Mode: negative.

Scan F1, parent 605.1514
83.0139 (31, C4H3O2-), 85.0295 (100, C4H5O2-), 111.0089 (90, C5H3O3-), 129.0194 (43, C5H5O4-), 134.0374 (49, C8H6O2-•), 149.0244 (24, C8H5O3-), 160.0167 (18), 175.0401 (26, C10H7O3-), 190.0273 (21, C10H6O4-•), 193.0505 (53, C10H9O4-), 205.0347 (21), 205.0507 (24, C11H9O4-), 223.0613 (19, C11H11O5-), 291.0874 (17, C15H15O6-)
Assignment: Best ion formula, uncertain: C28H29O15-. CE 27.5.

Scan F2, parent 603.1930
59.0137 (18, C2H3O2-), 71.0138 (12, C3H3O2-), 73.0294 (18, C3H5O2-), 89.0243 (10, C3H5O3-), 135.1180 (15, C10H15-), 149.0455 (46, C5H9O5-), 161.0971 (10, C11H13O-), 177.1281 (6, C12H17O-), 179.1077 (100, C11H15O2-), 223.0975 (58, C12H15O4-), 265.1082 (14, C14H17O5-), 355.1393 (34), 559.2031 (45, C25H35O14- (loss of CO2)), 560.2068 (6)
Assignment: Ion C26H35O16-, likely [M-H]- of C26H36O16; structure open. CE 27.5.

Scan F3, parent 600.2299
59.0138 (17, C2H3O2-), 61.9883 (100), 71.0138 (4, C3H3O2-), 119.0503 (5, C8H7O-), 137.0608 (57, C8H9O2-)
Assignment: Level 4: C27H38NO14-. CE 27.5.

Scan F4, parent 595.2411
59.0138 (23, C2H3O2-), 61.9883 (41), 73.0294 (5, C3H5O2-), 83.0138 (6, C4H3O2-), 93.0346 (9, C6H5O-), 119.0502 (100, C8H7O-), 163.0401 (62, C9H7O3-), 173.0455 (10, C7H9O5-), 191.0561 (16, C7H11O6-), 227.1287 (12, C12H19O4-), 287.1497 (5), 431.1916 (6), 577.2309 (5, C29H37O12- (loss of H2O)), 595.2393 (52, C29H39O13- precursor)
Assignment: Ion formula C29H39O13-; adduct and structure open. CE 27.5.

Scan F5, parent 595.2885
78.9590 (58, O3P-), 96.9696 (10, H2O4P-), 152.9959 (90, C3H6O5P-), 223.0012 (11, C6H8O7P-), 241.0119 (23, C6H10O8P-), 279.2328 (65, C18H31O2-), 280.2369 (4), 315.0487 (15, C9H16O10P-), 595.2886 (100, C27H48O12P- precursor)
Assignment: lysophosphatidylinositol; LPI 18:2; C27H49O12P; [M-H]-. CE 27.5.

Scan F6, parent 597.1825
59.0138 (10, C2H3O2-), 87.0088 (21, C3H3O3-), 111.0087 (11, C5H3O3-), 149.0245 (23, C8H5O3-), 150.0322 (70, C8H6O3-•), 164.0480 (11, C9H8O3-•), 165.0556 (91, C9H9O3-), 195.0661 (38, C10H11O4-), 277.0713 (13), 327.1231 (13), 337.0927 (24, C16H17O8-), 461.1446 (25), 579.1713 (19), 597.1823 (100, C27H33O15- precursor)
Assignment: Ion formula C27H33O15-; adduct and structure open. CE 27.5.

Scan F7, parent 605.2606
59.0138 (92, C2H3O2-), 71.0138 (55, C3H3O2-), 85.0295 (20, C4H5O2-), 89.0244 (59, C3H5O3-), 101.0244 (36, C4H5O3-), 113.0244 (21, C5H5O3-), 119.0350 (25, C4H7O4-), 123.0451 (12, C7H7O2-), 136.0165 (25, C7H4O3-•), 151.0400 (56, C8H7O3-), 323.0921 (11), 338.1160 (31, C20H18O5-•), 407.1860 (100, C25H27O5-), 605.2595 (42, C31H41O12- precursor)
Assignment: Best ion formula, uncertain: C31H41O12-. CE 27.5.
Candidates for C30H40O10 [M+HCOO]-, with the chance of each: CC12CCC3C(CCC4=CC(OC5OC(CO)C(O)C(O)C5O)CCC43C=O)C1(O)CCC2c1ccc(=O)oc1 19%; Scilliglaucoside, CC12CCC3C(CCC4(OC5OC(CO)C(O)C(O)C5O)C=CCCC34C=O)C1(O)CCC2c1ccc(=O)oc1 13%; CC12CCC(OC3OC(CO)C(O)C(O)C3O)C=C1CCC1C2C(=O)CC2(C)C(c3ccc(=O)oc3)CCC12O 4%; not listed 64%

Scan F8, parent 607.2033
59.0138 (80, C2H3O2-), 71.0138 (4, C3H3O2-), 84.0217 (6), 89.0245 (7, C3H5O3-), 108.0218 (7), 121.0296 (7, C7H5O2-), 136.0166 (5), 190.0635 (5), 356.1262 (5), 385.1292 (100, C21H21O7-), 386.1325 (8)
Assignment: Ion C29H35O14-, likely [M+CH3COO]- of C27H32O12; structure open. CE 27.5.

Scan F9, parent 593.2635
61.9883 (9), 71.0138 (5, C3H3O2-), 78.9859 (4, CH3O2S-), 79.9574 (26), 80.9652 (47, HO3S-), 94.9809 (10, CH3O3S-), 122.9757 (4, C2H3O4S-), 134.9757 (4, C3H3O4S-), 148.9913 (4, C4H5O4S-), 152.9867 (5, C3H5O5S-), 164.9861 (9, C4H5O5S-), 206.9964 (3, C6H7O6S-), 225.0072 (15, C6H9O7S-), 593.2630 (100, C27H45O12S- precursor)
Assignment: Ion formula C27H45O12S-; adduct and structure open. CE 27.5.

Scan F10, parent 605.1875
59.0138 (91, C2H3O2-), 71.0138 (53, C3H3O2-), 73.0295 (95, C3H5O2-), 83.0139 (27, C4H3O2-), 101.0244 (58, C4H5O3-), 113.0245 (13, C5H5O3-), 203.0352 (30, C11H7O4-), 218.0584 (36, C12H10O4-•), 233.0818 (39, C13H13O4-), 353.0661 (11), 368.0900 (10, C20H16O7-•), 383.1135 (43, C21H19O7-), 563.1767 (15, C27H31O13- (loss of C2H2O)), 605.1876 (100, C29H33O14- precursor)
Assignment: Ion C29H33O14-, likely [M-H]- of C29H34O14; structure open. CE 27.5.

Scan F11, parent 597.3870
61.9883 (9), 81.0346 (10, C5H5O-), 83.0503 (33, C5H7O-), 85.0295 (5, C4H5O2-), 100.0769 (5, C5H10NO-), 199.1815 (7, C11H23N2O-), 225.1608 (8, C12H21N2O2-), 243.1712 (18, C12H23N2O3-), 341.0670 (3), 353.2079 (7, C18H29N2O5-), 435.1075 (3), 469.3396 (15, C24H45N4O5-), 579.3745 (4), 597.3868 (100, C30H53N4O8- precursor)
Assignment: Ion formula C30H53N4O8-; adduct and structure open. Likely class: Fatty Acyls. CE 27.5.

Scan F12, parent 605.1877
59.0138 (54, C2H3O2-), 71.0138 (17, C3H3O2-), 73.0295 (31, C3H5O2-), 83.0140 (8, C4H3O2-), 85.0294 (11, C4H5O2-), 101.0243 (26, C4H5O3-), 113.0244 (11, C5H5O3-), 123.0450 (5, C7H7O2-), 136.0167 (62, C7H4O3-•), 151.0401 (83, C8H7O3-), 161.0459 (8, C6H9O5-), 309.1125 (10), 339.1230 (7), 357.1342 (100, C20H21O6-)
Assignment: Ion C29H33O14-, likely [M-H]- of C29H34O14; structure open. Likely class: Lignan glycosides. CE 27.5.
Candidates for C29H34O14 [M-H]-, with the chance of each: COc1cc(C2OCC3C(c4ccc(OC5OC(COC(=O)CC(=O)O)C(O)C(O)C5O)c(OC)c4)OCC23)ccc1O (in silico) 22%; not listed 78%

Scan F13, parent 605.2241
59.0138 (17, C2H3O2-), 71.0138 (14, C3H3O2-), 85.0295 (6, C4H5O2-), 89.0245 (8, C3H5O3-), 101.0245 (11, C4H5O3-), 113.0246 (6, C5H5O3-), 133.0296 (31, C8H5O2-), 135.0453 (6, C8H7O2-), 161.0244 (100, C9H5O3-), 443.1920 (49, C21H31O10-), 444.1962 (4), 561.2344 (7, C29H37O11- (loss of CO2)), 605.2243 (63, C30H37O13- precursor)
Assignment: Ion formula C30H37O13-; adduct and structure open. CE 27.5.

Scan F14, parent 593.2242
59.0138 (46, C2H3O2-), 71.0139 (12, C3H3O2-), 89.0245 (10, C3H5O3-), 149.0244 (13, C8H5O3-), 164.0478 (10), 175.0036 (12), 176.0113 (10), 190.0272 (27, C10H6O4-•), 191.0351 (13, C10H7O4-), 205.0506 (27, C11H9O4-), 207.1026 (8, C12H15O3-), 223.0612 (13, C11H11O5-), 387.1660 (100, C18H27O9-), 593.2241 (54, C29H37O13- precursor)
Assignment: Ion formula C29H37O13-; adduct and structure open. CE 27.5.

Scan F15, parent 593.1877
59.0138 (97, C2H3O2-), 61.9882 (21), 71.0138 (53, C3H3O2-), 85.0294 (37, C4H5O2-), 88.9881 (31, C2HO4-), 89.0245 (50, C3H5O3-), 101.0243 (35, C4H5O3-), 113.0246 (20, C5H5O3-), 119.0351 (22, C4H7O4-), 129.0197 (13, C5H5O4-), 161.0454 (18, C6H9O5-), 371.1130 (31), 385.1293 (100, C21H21O7-), 533.1667 (19, C26H29O12- (loss of C2H4O2))
Assignment: Ion formula C28H33O14-; adduct and structure open. CE 27.5.

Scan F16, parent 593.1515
95.0503 (7, C6H7O-), 123.0453 (9, C7H7O2-), 125.0244 (14, C6H5O3-), 137.0609 (10, C8H9O2-), 165.0558 (5, C9H9O3-), 167.0349 (33, C8H7O4-), 179.0348 (5, C9H7O4-), 209.0454 (100, C10H9O5-), 221.0454 (11, C11H9O5-), 239.0560 (10, C11H11O6-), 251.0559 (7, C12H11O6-), 329.0876 (38, C14H17O9-), 341.0872 (10), 593.1509 (41, C27H29O15- precursor)
Assignment: Ion C27H29O15-, likely [M-H]- of C27H30O15; structure open. CE 27.5.

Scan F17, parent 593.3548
59.0138 (100, C2H3O2-), 61.9883 (43), 71.0139 (14, C3H3O2-), 83.0141 (5, C4H3O2-), 85.0295 (14, C4H5O2-), 101.0245 (9, C4H5O3-), 113.0245 (11, C5H5O3-), 143.0352 (5, C6H7O4-), 345.3018 (8, C20H41O4-), 489.3436 (53, C26H49O8-), 490.3469 (5), 507.3543 (22, C26H51O9- (loss of C3H2O3))
Assignment: Ion formula C29H53O12-; adduct and structure open. CE 27.5.

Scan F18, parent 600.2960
58.0298 (12, C2H4NO-), 74.0247 (23, C2H4NO2-), 86.0246 (9, C3H4NO2-), 99.0564 (20, C4H7N2O-), 128.0354 (54, C5H6NO3-), 143.0462 (71, C5H7N2O3-), 179.0461 (19, C8H7N2O3-), 210.0882 (17, C9H12N3O3-), 254.0782 (36, C10H12N3O5-), 272.0887 (60, C10H14N3O6-), 327.1997 (9), 471.2531 (9, C23H39N2O6S-), 582.2857 (13, C28H44N3O8S- (loss of H2O)), 600.2958 (100, C28H46N3O9S- precursor)
Assignment: Ion C28H46N3O9S-, likely [M-H]- of C28H47N3O9S; structure open. CE 27.5.

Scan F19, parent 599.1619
93.0346 (50, C6H5O-), 137.0244 (100, C7H5O3-), 299.0771 (19, C13H15O8-)
Assignment: Ion formula C26H31O16-; adduct and structure open. CE 27.5.
Candidates for C13H16O8 [2M-H]-, with the chance of each: Benzoic acid + 1O, O-Hex, O=C(O)c1ccccc1OC1OC(CO)C(O)C(O)C1O 24%; not listed 76%

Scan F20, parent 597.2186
59.0138 (100, C2H3O2-), 61.9882 (11), 71.0138 (60, C3H3O2-), 85.0295 (14, C4H5O2-), 89.0245 (96, C3H5O3-), 101.0244 (23, C4H5O3-), 113.0246 (26, C5H5O3-), 119.0349 (39, C4H7O4-), 146.0371 (14, C9H6O2-•), 161.0456 (10, C6H9O5-), 162.0322 (19, C9H6O3-•), 177.0556 (20, C10H9O3-), 179.0559 (37, C6H11O6-), 179.0716 (16, C10H11O3-)
Assignment: Ion formula C28H37O14-; adduct and structure open. CE 27.5.

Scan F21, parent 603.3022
59.0138 (41, C2H3O2-), 61.9883 (9), 71.0138 (11, C3H3O2-), 89.0244 (9, C3H5O3-), 101.0244 (12, C4H5O3-), 185.1181 (10, C10H17O3-), 191.1442 (10, C13H19O-), 209.1181 (32, C12H17O3-), 245.1903 (20), 253.0928 (41, C9H17O8-), 289.1808 (100, C18H25O3-), 290.1850 (7), 307.1913 (99, C18H27O4-), 308.1945 (6)
Assignment: Ion formula C29H47O13-; adduct and structure open. CE 27.5.

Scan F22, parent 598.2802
58.0297 (10, C2H4NO-), 61.9883 (8), 74.0247 (21, C2H4NO2-), 86.0248 (12, C3H4NO2-), 99.0564 (18, C4H7N2O-), 128.0353 (64, C5H6NO3-), 143.0462 (75, C5H7N2O3-), 146.0457 (9, C5H8NO4-), 179.0461 (18, C8H7N2O3-), 210.0882 (15, C9H12N3O3-), 254.0780 (49), 272.0887 (100, C10H14N3O6-), 580.2709 (7, C28H42N3O8S- (loss of H2O)), 598.2797 (44, C28H44N3O9S- precursor)
Assignment: Level 3: related to the [M-H]- ion of 14,15-LTC4 (LMFA03020031), CCCCCC(O)C(C=CC=CC=CCC=CCCCC(=O)O)SCC(N=C(O)CCC(N)C(=O)O)C(O)=NCC(=O)O, with -C2H2 (-26.0157 Da). 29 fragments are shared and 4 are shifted. Likely C28H45N3O9S, observed as [M-H]-. Reads as C2H2 fewer. The scaffold is a hypothesis. CE 27.5.

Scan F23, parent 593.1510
117.0346 (5, C8H5O-), 295.0610 (3, C17H11O5-), 296.0678 (3), 297.0767 (19, C17H13O5-), 309.0767 (3, C18H13O5-), 311.0566 (3, C17H11O6-), 323.0555 (3), 325.0710 (8), 337.0722 (3, C19H13O6-), 353.0663 (42, C19H13O7-), 365.0662 (5), 383.0770 (24, C20H15O8-), 473.1086 (12, C23H21O11-), 593.1508 (100, C27H29O15- precursor)
Assignment: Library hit: Vicenin 2; C27H30O15; [M-H]-; c1c(-c2ccc(O)cc2)oc2c(C3OC(CO)C(O)C(O)C3O)c(O)c(C3OC(CO)C(O)C(O)C3O)c(O)c2c1=O. CE 27.5.

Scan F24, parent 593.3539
59.0138 (100, C2H3O2-), 61.9883 (19), 71.0138 (28, C3H3O2-), 73.0293 (7, C3H5O2-), 85.0295 (13, C4H5O2-), 89.0245 (9, C3H5O3-), 93.0346 (10, C6H5O-), 101.0246 (11, C4H5O3-), 113.0246 (18, C5H5O3-), 173.0457 (14, C7H9O5-), 191.0559 (8, C7H11O6-), 489.3437 (95, C26H49O8-), 490.3457 (8), 507.3532 (30)
Assignment: Ion formula C29H53O12-; adduct and structure open. CE 27.5.

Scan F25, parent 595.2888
78.9590 (60, O3P-), 96.9696 (13, H2O4P-), 152.9958 (61, C3H6O5P-), 241.0117 (26, C6H10O8P-), 279.2328 (61, C18H31O2-), 280.2358 (4), 315.0483 (9, C9H16O10P-), 415.2254 (5, C21H36O6P-), 433.2342 (3), 595.2889 (100, C27H48O12P- precursor)
Assignment: [M-H]- of LPI 18:2, C27H49O12P (rule-based lipid annotation). CE 27.5.

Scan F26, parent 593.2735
78.9591 (62, O3P-), 96.9696 (12, H2O4P-), 152.9959 (54, C3H6O5P-), 241.0120 (28, C6H10O8P-), 277.2172 (45, C18H29O2-), 315.0488 (8, C9H16O10P-), 413.2103 (5, C21H34O6P-), 593.2733 (100, C27H46O12P- precursor)
Assignment: Level 3: LPI 18:3 | C27H47O12P | [M-H]-. CE 27.5.

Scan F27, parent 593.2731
78.9590 (60, O3P-), 96.9696 (12, H2O4P-), 152.9958 (89, C3H6O5P-), 223.0012 (10, C6H8O7P-), 241.0119 (21, C6H10O8P-), 277.2171 (47, C18H29O2-), 315.0486 (14, C9H16O10P-), 593.2727 (100, C27H46O12P- precursor)
Assignment: [M-H]- of LPI 18:3, C27H47O12P (rule-based lipid annotation). CE 27.5.

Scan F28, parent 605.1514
59.0138 (39, C2H3O2-), 71.0139 (25, C3H3O2-), 73.0296 (21, C3H5O2-), 85.0295 (85, C4H5O2-), 129.0195 (28, C5H5O4-), 159.0453 (35, C10H7O2-), 161.0607 (52, C10H9O2-), 173.0603 (32, C11H9O2-), 177.0555 (46, C10H9O3-), 189.0558 (67, C11H9O3-), 191.0193 (22, C6H7O7-), 309.0772 (22, C18H13O5-), 357.0976 (100, C19H17O7-), 561.1605 (73)
Assignment: Ion formula C28H29O15-; adduct and structure open. CE 27.5.

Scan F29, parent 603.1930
59.0138 (20, C2H3O2-), 71.0139 (11, C3H3O2-), 73.0294 (15, C3H5O2-), 89.0244 (10, C3H5O3-), 135.1180 (18, C10H15-), 149.0454 (36, C5H9O5-), 161.0972 (12, C11H13O-), 179.1077 (100, C11H15O2-), 221.1184 (7, C13H17O3-), 223.0975 (75, C12H15O4-), 265.1074 (11), 355.1397 (31, C17H23O8-), 427.1602 (11), 559.2028 (34, C25H35O14- (loss of CO2))
Assignment: Ion C26H35O16-, likely [M-H]- of C26H36O16; structure open. CE 27.5.

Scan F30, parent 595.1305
57.0345 (13, C3H5O-), 83.0139 (6, C4H3O2-), 85.0295 (100, C4H5O2-), 111.0089 (14, C5H3O3-), 121.0296 (17, C7H5O2-), 129.0195 (48, C5H5O4-), 147.0299 (9, C5H7O5-), 149.0244 (8, C8H5O3-), 153.0558 (11, C8H9O3-), 173.0090 (13, C6H5O6-), 190.0271 (6), 191.0197 (8, C6H7O7-), 197.0455 (29, C9H9O5-), 223.0609 (7, C11H11O5-)
Assignment: Ion C26H27O16-, likely [M-H]- of C26H28O16; structure open. CE 27.5.
Candidates for C26H28O16 [M-H]-, with the chance of each: COc1cc(C=CC(=O)OC(C(=O)O)C(O)C(O)C(OC(=O)c2cc(OC)c(O)c(OC)c2)C(=O)O)cc(OC)c1O (in silico) 12%; not listed 88%

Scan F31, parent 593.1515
85.0295 (5), 117.0347 (5, C8H5O-), 161.0242 (2, C9H5O3-), 269.0452 (5), 281.0455 (5, C16H9O5-), 282.0532 (15, C16H10O5-•), 283.0612 (20, C16H11O5-), 295.0244 (5), 297.0406 (33, C16H9O6-), 311.0561 (45, C17H11O6-), 312.0588 (3), 341.0664 (5, C18H13O7-), 431.0980 (8, C21H19O10-), 593.1506 (100, C27H29O15- precursor)
Assignment: Saponarin, C27H30O15, [M-H]-, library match (level 2). SMILES O=c1cc(-c2ccc(O)cc2)oc2cc(OC3OC(CO)C(O)C(O)C3O)c(C3OC(CO)C(O)C(O)C3O)c(O)c12 A positional isomer or stereoisomer could give the same spectrum. CE 27.5.

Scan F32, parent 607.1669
59.0138 (100, C2H3O2-), 71.0138 (11, C3H3O2-), 89.0244 (13, C3H5O3-), 121.0293 (6, C7H5O2-), 136.0164 (6), 161.0611 (8, C10H9O2-), 165.0194 (17, C8H5O4-), 171.0447 (6, C11H7O2-), 202.0268 (6), 217.0508 (9, C12H9O4-), 219.0660 (15, C12H11O4-), 325.0719 (7, C18H13O6-), 385.0936 (64, C20H17O8-), 385.1326 (29)
Assignment: Ion C28H31O15-, likely [M+CH3COO]- of C26H28O13; structure open. CE 27.5.

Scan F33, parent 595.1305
151.0038 (5), 243.0297 (9, C13H7O5-), 255.0298 (23), 271.0247 (51), 300.0274 (100, C15H8O7-•), 301.0333 (12), 595.1302 (86, C26H27O16- precursor)
Assignment: Ion C26H27O16-, likely [M-H]- of C26H28O16; structure open. Likely class: Flavonoids. CE 27.5.
Candidates for C26H28O16 [M-H]-, with the chance of each: Quercetin 3-sambubioside, O=c1c(OC2OC(CO)C(O)C(O)C2OC2OCC(O)C(O)C2O)c(-c2ccc(O)c(O)c2)oc2cc(O)cc(O)c12 20%; O=c1c(OC2OC(CO)C(O)C(O)C2OC2OC(CO)C(O)C2O)c(-c2ccc(O)c(O)c2)oc2cc(O)cc(O)c12 10%; O=c1c(OC2OC(CO)C(O)C2OC2OC(CO)C(O)C(O)C2O)c(-c2ccc(O)c(O)c2)oc2cc(O)cc(O)c12 4%; not listed 66%

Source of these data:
Source given for the study: Zanthoxylum armatum
Mass spectrometer: Q Exactive
Project: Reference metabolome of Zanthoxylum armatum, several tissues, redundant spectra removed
